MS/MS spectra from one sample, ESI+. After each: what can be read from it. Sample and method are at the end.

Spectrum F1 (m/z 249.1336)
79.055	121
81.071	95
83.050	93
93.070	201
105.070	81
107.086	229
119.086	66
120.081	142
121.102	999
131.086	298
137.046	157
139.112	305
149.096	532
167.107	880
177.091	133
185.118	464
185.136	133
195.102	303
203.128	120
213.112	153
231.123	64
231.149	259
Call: Ion C11H21O6+; neutral C11H20O6, RDBE 2; structure open. It comes off at 3.7 min.
Peaks: 79.055 C6H7+; 81.071 C6H9+; 83.050 C5H7O+; 93.070 C7H9+; 105.070 C8H9+; 107.086 C8H11+; 119.086 C9H11+; 121.102 C9H13+; 131.086 C10H11+; 139.112 C9H15O+; 149.096 C10H13O+; 167.107 C10H15O2+ (loss of CH6O4); 177.091 C11H13O2+ (loss of H8O4); 185.118 C10H17O3+ (loss of CH2O2 + H2O); 195.102 C11H15O3+ (loss of 3 H2O); 203.128 C10H19O4+ (loss of CH2O2); 213.112 C11H17O4+ (loss of 2 H2O); 231.123 C11H19O5+ (loss of H2O)

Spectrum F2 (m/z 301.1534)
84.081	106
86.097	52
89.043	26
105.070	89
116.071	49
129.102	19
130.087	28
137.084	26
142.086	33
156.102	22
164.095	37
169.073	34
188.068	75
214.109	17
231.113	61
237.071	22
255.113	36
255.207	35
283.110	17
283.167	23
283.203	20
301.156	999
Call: The ion is C17H21N2O3+. It comes off at 3.8 min.
Peaks: 84.081 C5H10N+; 86.097 C5H12N+; 105.070 C8H9+; 116.071 C5H10NO2+; 129.102 C6H13N2O+; 130.087 C6H12NO2+; 137.084 C8H11NO+•; 142.086 C7H12NO2+; 156.102 C8H14NO2+; 164.095 C9H12N2O+•; 169.073 C8H11NO3+•; 231.113 C13H15N2O2+ (loss of C4H6O); 255.113 C15H15N2O2+ (loss of C2H6O); 301.156 precursor

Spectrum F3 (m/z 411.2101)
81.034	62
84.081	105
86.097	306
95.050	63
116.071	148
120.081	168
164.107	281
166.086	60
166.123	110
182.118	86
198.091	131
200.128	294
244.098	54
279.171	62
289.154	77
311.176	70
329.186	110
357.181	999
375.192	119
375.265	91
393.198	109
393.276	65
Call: C20H31N2O7+; most likely C20H30N2O7 as [M+H]+. No structure assigned. It comes off at 3.8 min.
Peaks: 81.034 C5H5O+; 84.081 C5H10N+; 86.097 C5H12N+; 95.050 C6H7O+; 116.071 C5H10NO2+; 120.081 C8H10N+; 164.107 C10H14NO+; 166.086 C9H12NO2+; 166.123 C10H16NO+; 182.118 C10H16NO2+; 198.091 C13H12NO+; 200.128 C10H18NO3+; 279.171 C15H23N2O3+; 289.154 C16H21N2O3+; 311.176 C19H23N2O2+; 329.186 C19H25N2O3+ (loss of CH6O4); 357.181 C20H25N2O4+ (loss of 3 H2O); 375.192 C20H27N2O5+ (loss of 2 H2O)

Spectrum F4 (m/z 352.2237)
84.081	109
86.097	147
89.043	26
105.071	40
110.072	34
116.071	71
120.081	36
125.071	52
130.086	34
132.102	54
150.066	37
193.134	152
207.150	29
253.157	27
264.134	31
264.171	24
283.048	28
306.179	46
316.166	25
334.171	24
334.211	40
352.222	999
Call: Best ion formula, uncertain: C18H30N3O4+. It comes off at 3.8 min.
Peaks: 84.081 C5H10N+; 86.097 C5H12N+; 105.071 C8H9+; 110.072 C5H8N3+; 116.071 C5H10NO2+; 120.081 C8H10N+; 125.071 C6H9N2O+; 130.086 C6H12NO2+; 132.102 C6H14NO2+; 150.066 C7H8N3O+; 193.134 C11H17N2O+; 207.150 C12H19N2O+; 253.157 C16H19N3+•; 264.134 C13H18N3O3+ (loss of C5H12O); 264.171 C14H22N3O2+ (loss of C4H8O2); 352.222 precursor

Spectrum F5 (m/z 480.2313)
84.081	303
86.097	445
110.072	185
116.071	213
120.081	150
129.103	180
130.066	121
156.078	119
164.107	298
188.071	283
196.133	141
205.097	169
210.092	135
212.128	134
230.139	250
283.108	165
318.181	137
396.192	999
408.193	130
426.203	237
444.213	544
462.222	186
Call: C23H34N3O8+; most likely C23H33N3O8 as [M+H]+. No structure assigned. It comes off at 3.9 min.
Peaks: 84.081 C5H10N+; 86.097 C5H12N+; 110.072 C5H8N3+; 116.071 C5H10NO2+; 120.081 C8H10N+; 129.103 C6H13N2O+; 130.066 C9H8N+; 156.078 C6H10N3O2+; 164.107 C10H14NO+; 188.071 C11H10NO2+; 196.133 C11H18NO2+; 205.097 C11H13N2O2+; 210.092 C14H12NO+; 212.128 C11H18NO3+; 230.139 C11H20NO4+; 318.181 C17H24N3O3+; 396.192 C22H26N3O4+ (loss of CH8O4); 408.193 C23H26N3O4+ (loss of H8O4); 426.203 C23H28N3O5+ (loss of 3 H2O); 444.213 C23H30N3O6+ (loss of 2 H2O)
Candidates for C23H33N3O8 [M+H]+, with the chance of each: CC(C)CC(NCC(=O)C(O)C(O)C(O)CO)C(=O)NC(Cc1c[nH]c2ccccc12)C(=O)O (in silico) 12%; other 88%

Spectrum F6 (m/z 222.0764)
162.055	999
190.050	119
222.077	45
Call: C11H12NO4+; most likely C11H11NO4 as [M+H]+. No structure assigned. It comes off at 3.9 min.
Peaks: 162.055 C9H8NO2+ (loss of C2H4O2); 190.050 C10H8NO3+ (loss of CH4O); 222.077 precursor
Candidates for C11H11NO4 [M+H]+, with the chance of each: Methyl 5-hydroxyoxindole-3-acetate, COC(=O)CC1C(=O)Nc2ccc(O)cc21 12%; other 88%

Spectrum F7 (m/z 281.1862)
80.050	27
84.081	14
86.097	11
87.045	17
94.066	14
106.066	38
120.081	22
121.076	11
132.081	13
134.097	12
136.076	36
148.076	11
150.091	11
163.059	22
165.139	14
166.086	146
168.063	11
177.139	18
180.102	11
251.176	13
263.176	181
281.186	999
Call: Best ion formula, uncertain: C15H25N2O3+. It comes off at 3.9 min.
Peaks: 80.050 C5H6N+; 84.081 C5H10N+; 86.097 C5H12N+; 87.045 C4H7O2+; 94.066 C6H8N+; 106.066 C7H8N+; 120.081 C8H10N+; 121.076 C7H9N2+; 132.081 C9H10N+; 134.097 C9H12N+; 136.076 C8H10NO+; 148.076 C9H10NO+; 150.091 C9H12NO+; 165.139 C10H17N2+; 166.086 C9H12NO2+; 177.139 C11H17N2+; 180.102 C10H14NO2+; 251.176 C14H23N2O2+ (loss of CH2O); 263.176 C15H23N2O2+ (loss of H2O); 281.186 precursor

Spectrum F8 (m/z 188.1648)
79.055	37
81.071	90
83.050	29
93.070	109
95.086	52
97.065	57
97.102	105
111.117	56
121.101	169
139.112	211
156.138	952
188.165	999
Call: The ion is C10H22NO2+. It comes off at 3.9 min.
Peaks: 81.071 C6H9+; 93.070 C7H9+ (loss of C3H13NO2); 95.086 C7H11+ (loss of C3H11NO2); 97.065 C6H9O+ (loss of C4H13NO); 97.102 C7H13+ (loss of C3H9NO2); 111.117 C8H15+ (loss of C2H7NO2); 121.101 C9H13+ (loss of CH9NO2); 139.112 C9H15O+ (loss of CH7NO); 156.138 C9H18NO+ (loss of CH4O); 188.165 precursor

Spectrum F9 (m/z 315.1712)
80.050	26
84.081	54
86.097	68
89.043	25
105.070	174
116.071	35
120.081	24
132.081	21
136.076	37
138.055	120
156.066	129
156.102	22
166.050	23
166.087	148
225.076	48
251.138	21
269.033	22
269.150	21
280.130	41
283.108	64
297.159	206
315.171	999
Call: The ion is C18H23N2O3+. It comes off at 4.0 min.
Peaks: 80.050 C5H6N+; 84.081 C5H10N+; 86.097 C5H12N+; 105.070 C8H9+; 116.071 C5H10NO2+; 120.081 C8H10N+; 132.081 C9H10N+; 136.076 C8H10NO+; 138.055 C7H8NO2+; 156.066 C7H10NO3+; 156.102 C8H14NO2+; 166.050 C8H8NO3+; 166.087 C9H12NO2+; 297.159 C18H21N2O2+ (loss of H2O); 315.171 precursor

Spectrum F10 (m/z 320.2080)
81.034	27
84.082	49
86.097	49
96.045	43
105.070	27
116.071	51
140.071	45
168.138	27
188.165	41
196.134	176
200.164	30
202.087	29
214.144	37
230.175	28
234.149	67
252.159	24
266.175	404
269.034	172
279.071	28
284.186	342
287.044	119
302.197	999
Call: C15H30NO6+; most likely C15H29NO6 as [M+H]+. No structure assigned. It comes off at 4.0 min.
Peaks: 84.082 C5H10N+; 86.097 C5H12N+; 96.045 C5H6NO+; 116.071 C5H10NO2+; 140.071 C7H10NO2+; 188.165 C10H22NO2+; 234.149 C14H20NO2+ (loss of CH10O4); 266.175 C15H24NO3+ (loss of 3 H2O); 284.186 C15H26NO4+ (loss of 2 H2O); 302.197 C15H28NO5+ (loss of H2O)

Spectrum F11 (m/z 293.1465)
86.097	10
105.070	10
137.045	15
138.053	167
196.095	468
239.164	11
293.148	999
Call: C13H22N2NaO4+; most likely C13H22N2O4 as [M+Na]+. No structure assigned. Likely class: Carboxylic acids and derivatives. It comes off at 4.0 min.
Peaks: 138.053 C5H9NNaO2+; 196.095 C8H15NNaO3+ (loss of C5H7NO); 293.148 precursor
Candidates for C13H22N2O4 [M+Na]+, with the chance of each: CCC(C)C(NC(C)=O)C(=O)N1CCCC1C(=O)O (in silico) 6%; CC(=O)NC(CC(C)C)C(=O)N1CCCC1C(=O)O 4%; other 90%

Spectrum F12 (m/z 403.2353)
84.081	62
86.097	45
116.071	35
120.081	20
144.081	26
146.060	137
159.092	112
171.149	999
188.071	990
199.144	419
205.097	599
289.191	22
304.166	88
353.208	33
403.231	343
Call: C21H31N4O4+; most likely C21H30N4O4 as [M+H]+. No structure assigned. It comes off at 4.1 min.
Peaks: 84.081 C5H10N+; 86.097 C5H12N+; 146.060 C9H8NO+; 159.092 C10H11N2+; 171.149 C9H19N2O+; 188.071 C11H10NO2+; 199.144 C10H19N2O2+; 205.097 C11H13N2O2+; 304.166 C16H22N3O3+ (loss of C5H9NO); 403.231 precursor
Candidates for C21H30N4O4 [M+H]+, with the chance of each: CC(C)C(N)C(=O)NC(C(=O)NC(Cc1c[nH]c2ccccc12)C(=O)O)C(C)C 30%; other 70%

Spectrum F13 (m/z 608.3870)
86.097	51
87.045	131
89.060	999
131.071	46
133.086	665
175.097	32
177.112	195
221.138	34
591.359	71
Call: The ion is C26H58NO14+. It comes off at 4.2 min.
Peaks: 87.045 C4H7O2+; 89.060 C4H9O2+; 131.071 C6H11O3+; 133.086 C6H13O3+; 177.112 C8H17O4+; 591.359 C26H55O14+ (loss of NH3)

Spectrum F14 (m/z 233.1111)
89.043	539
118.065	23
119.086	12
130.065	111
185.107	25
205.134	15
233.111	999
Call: Best ion formula, uncertain: C13H17N2S+. It comes off at 4.3 min.
Peaks: 89.043 C4H9S+; 118.065 C8H8N+; 130.065 C9H8N+; 185.107 C12H13N2+ (loss of CH4S); 233.111 precursor
Candidates for C13H18N2OS [M+H-H2O]+, with the chance of each: 3-(4-aminophenyl)-N-(3-methylsulfanylpropyl)prop-2-enamide, CSCCCNC(=O)C=Cc1ccc(N)cc1 15%; CSCCCNC(=O)C1Cc2ccccc2N1 8%; other 77%

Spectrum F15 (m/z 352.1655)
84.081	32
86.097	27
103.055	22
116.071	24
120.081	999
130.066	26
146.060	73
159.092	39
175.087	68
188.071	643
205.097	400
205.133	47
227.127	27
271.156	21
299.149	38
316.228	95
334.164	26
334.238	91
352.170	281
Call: Neutral formula C20H21N3O3 ([M+H]+); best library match H-phe-trp-oh, SMILES NC(Cc1ccccc1)C(=O)NC(Cc1c[nH]c2ccccc12)C(=O)O. It comes off at 4.3 min.
Peaks: 103.055 C8H7+; 120.081 C8H10N+ phenylalanine immonium; 130.066 C9H8N+ indolylmethyl (quinolinium); 146.060 C9H8NO+; 159.092 C10H11N2+ tryptophan immonium; 175.087 C10H11N2O+; 188.071 C11H10NO2+ (piece *C(Cc1c[nH]c2ccccc12)C(=O)O); 205.097 C11H13N2O2+ (piece *NC(Cc1c[nH]c2ccccc12)C(=O)O); 352.170 precursor

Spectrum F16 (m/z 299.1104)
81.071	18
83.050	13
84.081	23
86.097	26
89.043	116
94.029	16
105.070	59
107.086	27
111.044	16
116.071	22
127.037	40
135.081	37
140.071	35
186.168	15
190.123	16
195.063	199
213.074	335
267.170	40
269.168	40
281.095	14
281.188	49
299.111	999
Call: C12H20NaO7+; most likely C12H20O7 as [M+Na]+. No structure assigned. It comes off at 4.3 min.
Peaks: 81.071 C6H9+; 105.070 C8H9+; 107.086 C8H11+; 111.044 C6H7O2+; 127.037 C4H8NaO3+; 135.081 C9H11O+; 195.063 C8H12NaO4+; 213.074 C8H14NaO5+ (loss of C4H6O2); 299.111 precursor
Candidates for C12H20O7 [M+Na]+, with the chance of each: 3R-[3R-(3R-Hydroxybutyryloxy)-butyryloxy)buteric acid, CC(O)CC(=O)OC(C)CC(=O)OC(C)CC(=O)O 24%; other 76%

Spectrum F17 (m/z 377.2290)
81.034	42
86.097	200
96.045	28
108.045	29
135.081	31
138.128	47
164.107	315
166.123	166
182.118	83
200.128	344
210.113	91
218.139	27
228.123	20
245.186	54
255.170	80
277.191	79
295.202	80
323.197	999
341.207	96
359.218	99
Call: C17H33N2O7+; most likely C17H32N2O7 as [M+H]+. No structure assigned. It comes off at 4.4 min.
Peaks: 81.034 C5H5O+; 86.097 C5H12N+; 138.128 C9H16N+; 164.107 C10H14NO+; 166.123 C10H16NO+; 182.118 C10H16NO2+; 200.128 C10H18NO3+; 245.186 C12H25N2O3+; 255.170 C13H23N2O3+; 277.191 C16H25N2O2+; 295.202 C16H27N2O3+ (loss of CH6O4); 323.197 C17H27N2O4+ (loss of 3 H2O); 341.207 C17H29N2O5+ (loss of 2 H2O); 359.218 C17H31N2O6+ (loss of H2O)

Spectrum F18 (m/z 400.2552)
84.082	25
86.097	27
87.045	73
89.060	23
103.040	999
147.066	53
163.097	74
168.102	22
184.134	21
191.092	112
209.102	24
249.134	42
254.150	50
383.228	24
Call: C17H38NO9+; most likely C17H34O9 as [M+NH4]+. No structure assigned. It comes off at 4.4 min.
Peaks: 87.045 C4H7O2+; 103.040 C4H7O3+; 147.066 C6H11O4+; 163.097 C7H15O4+; 191.092 C8H15O5+

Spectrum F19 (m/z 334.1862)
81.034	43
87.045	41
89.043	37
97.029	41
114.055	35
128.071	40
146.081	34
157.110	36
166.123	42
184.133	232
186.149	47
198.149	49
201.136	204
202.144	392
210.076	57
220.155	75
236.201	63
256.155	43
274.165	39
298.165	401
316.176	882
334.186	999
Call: Best formula C15H27NO7 as [M+H]+; not identified further. It comes off at 4.4 min.
Peaks: 81.034 C5H5O+; 87.045 C4H7O2+; 97.029 C5H5O2+; 114.055 C5H8NO2+; 128.071 C6H10NO2+; 166.123 C10H16NO+; 184.133 C10H18NO2+; 186.149 C10H20NO2+; 198.149 C11H20NO2+; 202.144 C10H20NO3+; 220.155 C10H22NO4+; 256.155 C13H22NO4+ (loss of C2H6O3); 274.165 C13H24NO5+ (loss of C2H4O2); 298.165 C15H24NO5+ (loss of 2 H2O); 316.176 C15H26NO6+ (loss of H2O); 334.186 precursor

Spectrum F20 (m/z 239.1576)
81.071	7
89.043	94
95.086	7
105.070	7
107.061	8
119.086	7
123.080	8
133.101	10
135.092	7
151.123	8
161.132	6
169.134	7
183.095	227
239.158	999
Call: The ion is C13H23N2S+. It comes off at 4.5 min.
Peaks: 89.043 C4H9S+; 133.101 C10H13+; 183.095 C9H15N2S+ (loss of C4H8); 239.158 precursor

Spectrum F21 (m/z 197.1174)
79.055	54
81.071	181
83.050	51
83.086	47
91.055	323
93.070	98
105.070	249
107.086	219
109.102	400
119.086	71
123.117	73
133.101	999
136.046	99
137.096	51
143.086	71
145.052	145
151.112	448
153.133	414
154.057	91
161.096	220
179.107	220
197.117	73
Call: The ion is C11H17O3+. It comes off at 4.5 min.
Peaks: 79.055 C6H7+; 81.071 C6H9+; 83.050 C5H7O+; 83.086 C6H11+; 91.055 C7H7+; 93.070 C7H9+; 105.070 C8H9+ (loss of C3H8O3); 107.086 C8H11+ (loss of C3H6O3); 109.102 C8H13+ (loss of C3H4O3); 119.086 C9H11+ (loss of C2H6O3); 123.117 C9H15+ (loss of C2H2O3); 133.101 C10H13+ (loss of CH2O2 + H2O); 137.096 C9H13O+ (loss of C2H4O2); 143.086 C11H11+ (loss of 3 H2O); 151.112 C10H15O+ (loss of CH2O2); 161.096 C11H13O+ (loss of 2 H2O); 179.107 C11H15O2+ (loss of H2O); 197.117 precursor

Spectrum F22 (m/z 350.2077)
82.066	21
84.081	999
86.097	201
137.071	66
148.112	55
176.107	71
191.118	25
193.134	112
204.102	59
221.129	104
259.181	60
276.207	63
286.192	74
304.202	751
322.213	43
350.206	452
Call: Best ion formula, uncertain: C18H28N3O4+. It comes off at 4.5 min.
Peaks: 84.081 C5H10N+; 86.097 C5H12N+; 137.071 C7H9N2O+; 148.112 C10H14N+; 176.107 C11H14NO+; 193.134 C11H17N2O+; 204.102 C12H14NO2+; 221.129 C12H17N2O2+; 259.181 C16H23N2O+ (loss of C2H5NO3); 276.207 C16H26N3O+ (loss of C2H2O3); 286.192 C17H24N3O+ (loss of CH2O2 + H2O); 304.202 C17H26N3O2+ (loss of CH2O2); 322.213 C17H28N3O3+ (loss of CO); 350.206 precursor

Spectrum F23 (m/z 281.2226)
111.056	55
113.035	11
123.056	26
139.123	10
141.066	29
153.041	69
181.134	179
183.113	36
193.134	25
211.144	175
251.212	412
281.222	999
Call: The ion is C16H29N2O2+. It comes off at 4.7 min.
Peaks: 111.056 C5H7N2O+; 123.056 C6H7N2O+; 141.066 C6H9N2O2+; 181.134 C10H17N2O+; 183.113 C9H15N2O2+ (loss of C7H14); 193.134 C11H17N2O+ (loss of C5H12O); 211.144 C11H19N2O2+ (loss of C5H10); 251.212 C15H27N2O+ (loss of CH2O); 281.222 precursor

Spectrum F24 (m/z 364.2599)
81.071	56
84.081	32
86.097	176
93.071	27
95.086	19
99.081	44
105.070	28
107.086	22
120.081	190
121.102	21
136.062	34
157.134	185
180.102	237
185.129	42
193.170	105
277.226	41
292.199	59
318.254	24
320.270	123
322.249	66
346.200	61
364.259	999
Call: C20H34N3O3+ fits the precursor and fragments; [M+H]+ of C20H33N3O3. Structure not assigned. It comes off at 4.8 min.
Peaks: 81.071 C6H9+; 84.081 C5H10N+; 86.097 C5H12N+; 93.071 C7H9+; 95.086 C7H11+; 99.081 C6H11O+; 105.070 C8H9+; 107.086 C8H11+; 120.081 C8H10N+; 121.102 C9H13+; 157.134 C8H17N2O+; 180.102 C10H14NO2+; 185.129 C9H17N2O2+; 193.170 C12H21N2+; 318.254 C19H32N3O+ (loss of CH2O2); 320.270 C19H34N3O+ (loss of CO2); 322.249 C18H32N3O2+ (loss of C2H2O); 364.259 precursor

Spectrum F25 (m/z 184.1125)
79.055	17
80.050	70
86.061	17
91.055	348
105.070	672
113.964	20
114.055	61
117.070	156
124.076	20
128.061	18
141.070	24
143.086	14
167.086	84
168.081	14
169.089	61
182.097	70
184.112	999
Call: The ion is C13H14N+. It comes off at 4.9 min.
Peaks: 80.050 C5H6N+; 91.055 C7H7+ (loss of C6H7N); 105.070 C8H9+ (loss of C5H5N); 117.070 C9H9+ (loss of C4H5N); 167.086 C13H11+ (loss of NH3); 184.112 precursor

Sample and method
Organism or sample type: Mus musculus
MS platform: Q Exactive
Study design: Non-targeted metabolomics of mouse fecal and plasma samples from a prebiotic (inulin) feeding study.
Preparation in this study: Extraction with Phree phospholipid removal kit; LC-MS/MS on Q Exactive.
Sample metadata: extract: Phree phospholipid removal kit; treatment: inulin prebiotic; material: feces
Project: Plasma and Fecal Samples
